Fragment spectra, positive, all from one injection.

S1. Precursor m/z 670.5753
[(55.0546,31%) (C4H7+), (57.0702,51%) (C4H9+), (67.0543,51%) (C5H7+), (69.0699,100%) (C5H9+), (71.0855,35%) (C5H11+), (79.0543,27%) (C6H7+), (81.0698,61%) (C6H9+), (83.0854,99%) (C6H11+), (91.0541,33%) (C7H7+), (93.0698,48%) (C7H9+), (95.0854,71%) (C7H11+), (97.1010,98%) (C7H13+), (105.0698,31%) (C8H9+), (107.0854,34%) (C8H11+), (109.1010,47%) (C8H13+), (111.1167,38%) (C8H15+), (119.0854,42%) (C9H11+), (121.1010,55%) (C9H13+), (131.0852,44%) (C10H11+), (133.1010,36%) (C10H13+), (135.1165,32%) (C10H15+), (145.1008,38%) (C11H13+), (159.1165,36%) (C12H15+), (161.1319,30%) (C12H17+), (171.1163,41%) (C13H15+), (173.1320,36%) (C13H17+), (185.1317,31%) (C14H17+), (199.1477,27%) (C15H19+), (211.1478,31%) (C16H19+), (213.1629,29%) (C16H21+), (215.1788,28%) (C16H23+), (227.1782,35%) (C17H23+), (269.2257,27%) (C20H29+), (293.2253,61%) (C22H29+), (311.2362,50%) (C22H31O+), (385.2723,52%) (C25H37O3+)]
Result: The ion is C43H76NO4+. Class: Glycerolipids. RT 1264 s. Collision energy 27.5.

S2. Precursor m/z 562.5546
[(60.0447,2%), (236.2367,6%) (C16H30N+), (238.2524,9%) (C16H32N+), (250.2523,81%) (C17H32N+), (252.2680,11%) (C17H34N+), (264.2679,100%) (C18H34N+), (268.2625,12%) (C17H34NO+), (282.2786,14%) (C18H36NO+)]
Result: Fragments are those of a ceramide. Mass fits Cer 37:1;O2, C37H73NO3, as [M+H-H2O]+. Sum composition; the individual chains are not resolved. RT 1265 s. Collision energy 27.5.

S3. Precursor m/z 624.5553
[(57.0702,12%) (C4H9+), (59.0606,82%), (60.0557,7%), (67.0543,8%) (C5H7+), (69.0699,9%) (C5H9+), (71.0855,11%) (C5H11+), (81.0698,21%) (C6H9+), (83.0855,14%) (C6H11+), (85.1011,10%) (C6H13+), (88.1119,14%), (95.0854,23%) (C7H11+), (97.1011,11%) (C7H13+), (109.1010,15%) (C8H13+), (123.1166,10%) (C9H15+), (167.0551,9%), (225.0427,13%), (239.0941,22%), (250.2520,17%) (C17H32N+), (253.2529,7%) (C17H33O+), (263.2360,7%) (C18H31O+), (264.2681,17%) (C18H34N+), (281.2945,30%), (282.2783,67%) (C18H36NO+), (299.0609,7%), (299.3049,45%), (309.3256,33%), (310.3094,64%) (C20H40NO+), (311.2922,8%), (325.2736,12%) (C20H37O3+), (327.2885,100%) (C20H39O3+), (327.3356,43%), (337.2727,94%) (C21H37O3+), (339.2888,18%) (C21H39O3+), (340.3571,8%) (C22H46NO+), (565.5665,22%), (589.5181,38%) (C38H69O4+)]
Result: The ion is C38H74NO5+. RT 1269 s. Collision energy 27.5.

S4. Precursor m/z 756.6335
[(55.0545,2%), (57.0702,15%) (C4H9+), (67.0543,14%) (C5H7+), (69.0698,12%) (C5H9+), (71.0855,19%) (C5H11+), (81.0698,23%) (C6H9+), (83.0854,18%) (C6H11+), (85.1012,14%) (C6H13+), (88.1119,6%) (C5H14N+), (93.0697,5%) (C7H9+), (95.0854,25%) (C7H11+), (97.0646,8%) (C6H9O+), (97.1010,23%) (C7H13+), (107.0853,6%) (C8H11+), (109.1011,19%) (C8H13+), (111.1165,6%) (C8H15+), (121.1008,6%) (C9H13+), (123.1166,10%) (C9H15+), (125.0959,28%) (C8H13O+), (135.1165,6%) (C10H15+), (137.1322,8%) (C10H17+), (184.0728,11%), (189.1117,39%) (C9H17O4+), (213.1114,4%) (C11H17O4+), (227.1272,100%) (C12H19O4+), (239.2364,15%) (C16H31O+), (264.2684,11%) (C18H34N+), (313.2728,7%) (C19H37O3+), (322.3460,7%) (C22H44N+), (335.3297,6%) (C23H43O+), (337.2729,81%) (C21H37O3+), (365.3027,10%), (420.3224,17%), (483.3671,68%) (C28H51O6+), (551.5015,33%) (C35H67O4+), (721.5953,8%) (C44H81O7+)]
Result: C44H86NO8+ fits the precursor and fragments; [M+H]+ of C44H85NO8. Structure not assigned. RT 1269 s. Collision energy 27.5.

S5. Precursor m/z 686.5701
[(57.0338,6%) (C3H5O+), (57.0702,18%) (C4H9+), (67.0543,10%) (C5H7+), (69.0699,5%) (C5H9+), (71.0855,19%) (C5H11+), (79.0542,5%) (C6H7+), (81.0698,13%) (C6H9+), (83.0854,7%) (C6H11+), (85.1010,14%) (C6H13+), (91.0537,5%) (C7H7+), (93.0696,7%) (C7H9+), (95.0853,19%) (C7H11+), (97.1009,8%) (C7H13+), (105.0696,5%) (C8H9+), (107.0854,5%) (C8H11+), (109.1010,12%) (C8H13+), (117.0698,4%) (C9H9+), (119.0854,6%) (C9H11+), (121.1009,7%) (C9H13+), (123.1167,5%) (C9H15+), (131.0851,6%) (C10H11+), (133.1012,5%) (C10H13+), (145.1007,6%) (C11H13+), (157.1009,5%) (C12H13+), (159.1164,5%) (C12H15+), (171.1164,6%) (C13H15+), (173.1318,5%) (C13H17+), (185.1323,4%) (C14H17+), (199.1477,4%) (C15H19+), (213.1638,4%) (C16H21+), (227.1786,4%) (C17H23+), (285.2789,5%) (C18H37O2+), (293.2250,7%) (C22H29+), (311.2359,5%) (C22H31O+), (341.3041,100%) (C21H41O3+), (385.2726,14%) (C25H37O3+)]
Result: Tentative composition C43H76NO5+. RT 1271 s. Collision energy 27.5.

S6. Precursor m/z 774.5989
[(55.0545,3%), (57.0702,13%) (C4H9+), (67.0543,6%) (C5H7+), (69.0699,9%) (C5H9+), (71.0856,12%) (C5H11+), (81.0698,13%) (C6H9+), (83.0854,10%) (C6H11+), (85.1011,8%) (C6H13+), (95.0854,20%) (C7H11+), (97.1010,11%) (C7H13+), (99.1166,3%), (109.1009,12%) (C8H13+), (111.1166,7%) (C8H15+), (121.1010,4%) (C9H13+), (123.1167,7%) (C9H15+), (125.1323,3%), (135.1166,6%) (C10H15+), (137.1323,3%), (149.1324,2%), (184.0730,27%), (265.2518,6%) (C18H33O+), (293.2833,4%), (308.2942,3%), (633.5803,100%) (C41H77O4+), (634.5799,2%)]
Result: The ion is C43H85NO8P+. Class: Glycerophospholipids. RT 1273 s. Collision energy 27.5.

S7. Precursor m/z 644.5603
[(57.0338,21%) (C3H5O+), (57.0702,33%) (C4H9+), (67.0543,32%) (C5H7+), (69.0699,13%) (C5H9+), (71.0856,36%) (C5H11+), (75.0440,26%) (C3H7O2+), (79.0542,18%) (C6H7+), (81.0698,40%) (C6H9+), (85.1010,25%) (C6H13+), (91.0542,25%) (C7H7+), (93.0698,35%) (C7H9+), (95.0853,33%) (C7H11+), (105.0697,21%) (C8H9+), (107.0853,29%) (C8H11+), (109.1010,18%) (C8H13+), (117.0697,16%) (C9H9+), (119.0853,31%) (C9H11+), (121.1010,28%) (C9H13+), (131.0854,27%) (C10H11+), (133.1010,24%) (C10H13+), (135.1166,18%) (C10H15+), (145.1010,25%) (C11H13+), (147.1167,18%) (C11H15+), (157.1011,13%) (C12H13+), (159.1165,20%) (C12H15+), (161.1323,19%) (C12H17+), (171.1165,18%) (C13H15+), (173.1321,14%) (C13H17+), (185.1316,14%) (C14H17+), (213.1634,14%) (C16H21+), (227.1794,14%) (C17H23+), (240.2678,21%) (C16H34N+), (293.2263,20%) (C22H29+), (311.2360,19%) (C22H31O+), (385.2736,16%), (387.2885,100%) (C25H39O3+)]
Result: The ion is C41H74NO4+. RT 1273 s. Collision energy 27.5.

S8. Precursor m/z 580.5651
[(60.0446,2%), (95.0855,2%), (236.2369,6%) (C16H30N+), (238.2523,9%) (C16H32N+), (250.2524,83%) (C17H32N+), (252.2679,11%) (C17H34N+), (264.2679,100%) (C18H34N+), (268.2627,13%) (C17H34NO+), (282.2785,15%) (C18H36NO+), (562.5525,2%)]
Result: Fragments are those of a ceramide. Mass fits Cer 37:1;O2, C37H73NO3, as [M+H]+. Only the total of carbons and double bonds is known. RT 1265 s. Collision energy 27.5.

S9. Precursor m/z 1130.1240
[(281.2944,54%) (C18H37N2+), (282.2783,100%) (C18H36NO+), (299.3050,75%) (C18H39N2O+), (300.3080,2%), (309.3256,57%) (C20H41N2+), (310.3094,100%) (C20H40NO+), (311.3126,3%), (327.3361,73%) (C20H43N2O+), (547.5557,4%), (564.6432,9%), (565.5667,42%), (565.6467,8%)]
Result: The ion is C72H145N4O4+. RT 1270 s. Collision energy 27.5.
Structure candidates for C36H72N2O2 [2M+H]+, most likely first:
  N-[2-(hexadecanoylamino)ethyl]octadecanamide, CCCCCCCCCCCCCCCCCC(=O)NCCNC(=O)CCCCCCCCCCCCCCC, p=30%
  none of these, p=70%

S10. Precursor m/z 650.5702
[(57.0338,3%), (57.0701,6%) (C4H9+), (67.0543,14%) (C5H7+), (69.0700,14%) (C5H9+), (71.0855,6%) (C5H11+), (81.0698,24%) (C6H9+), (83.0854,18%) (C6H11+), (86.0962,8%), (93.0698,6%) (C7H9+), (95.0853,28%) (C7H11+), (97.1010,15%) (C7H13+), (107.0853,5%) (C8H11+), (109.1011,17%) (C8H13+), (111.1165,8%) (C8H15+), (121.1009,15%) (C9H13+), (123.1163,11%) (C9H15+), (133.1009,3%), (135.1164,13%) (C10H15+), (137.1323,5%) (C10H17+), (149.1325,10%) (C11H17+), (163.1480,3%), (175.1478,3%), (177.1631,3%), (245.2259,9%) (C18H29+), (261.2556,3%), (262.2523,36%) (C18H32N+), (263.2369,8%) (C18H31O+), (264.2678,3%), (279.2684,6%) (C19H35O+), (280.2631,7%) (C18H34NO+), (337.2729,97%) (C21H37O3+), (337.3137,3%), (339.2887,22%) (C21H39O3+), (351.2884,14%) (C22H39O3+), (353.3041,100%) (C22H41O3+), (615.5327,40%) (C40H71O4+)]
Result: The ion is C40H76NO5+. RT 1271 s. Collision energy 27.5.

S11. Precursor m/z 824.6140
[(57.0702,22%) (C4H9+), (67.0544,13%) (C5H7+), (69.0699,9%) (C5H9+), (71.0855,24%) (C5H11+), (79.0541,11%) (C6H7+), (81.0698,24%) (C6H9+), (83.0854,14%) (C6H11+), (85.1010,19%) (C6H13+), (86.0963,37%) (C5H12N+), (91.0539,16%) (C7H7+), (93.0698,10%) (C7H9+), (95.0853,32%) (C7H11+), (97.1012,14%) (C7H13+), (105.0698,11%) (C8H9+), (107.0853,7%) (C8H11+), (109.1009,17%) (C8H13+), (111.1165,8%) (C8H15+), (117.0695,6%) (C9H9+), (119.0853,17%) (C9H11+), (121.1010,8%) (C9H13+), (123.1167,11%) (C9H15+), (131.0852,8%) (C10H11+), (133.1009,13%) (C10H13+), (146.9814,33%), (147.1167,5%) (C11H15+), (157.1007,6%) (C12H13+), (184.0730,79%), (203.1792,19%) (C15H23+), (330.2784,7%) (C22H36NO+), (397.3667,100%) (C25H49O3+), (451.3769,7%) (C28H51O4+), (640.5986,29%), (641.6031,83%), (683.5958,65%) (C45H79O4+), (764.5891,7%), (765.5947,25%)]
Result: The ion is C47H87NO8P+. Class: Glycerophospholipids. RT 1272 s. Collision energy 27.5.

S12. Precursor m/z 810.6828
[(86.0963,6%), (146.9814,8%), (184.0730,60%), (252.2678,10%) (C17H34N+), (264.2679,100%) (C18H34N+), (282.2785,11%) (C18H36NO+), (612.6049,3%), (627.5931,9%) (C39H79O5+), (630.6172,4%), (751.5809,4%)]
Result: Fragments are those of a hexosylceramide. Mass fits HexCer 18:1;O2/24:1, C48H91NO8, as [M+H]+. Double-bond positions are not determined. RT 1272 s. Collision energy 27.5.

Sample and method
Acquired on: Thermo Q Exactive Orbitrap
Study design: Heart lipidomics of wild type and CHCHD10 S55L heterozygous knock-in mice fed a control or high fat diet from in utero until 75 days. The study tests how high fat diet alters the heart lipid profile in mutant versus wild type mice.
Method: positive mode
Run type: pooled QC
Sample: genotype: CHCHD10 S55L Het; treatment: Control Diet; material: Heart
Study: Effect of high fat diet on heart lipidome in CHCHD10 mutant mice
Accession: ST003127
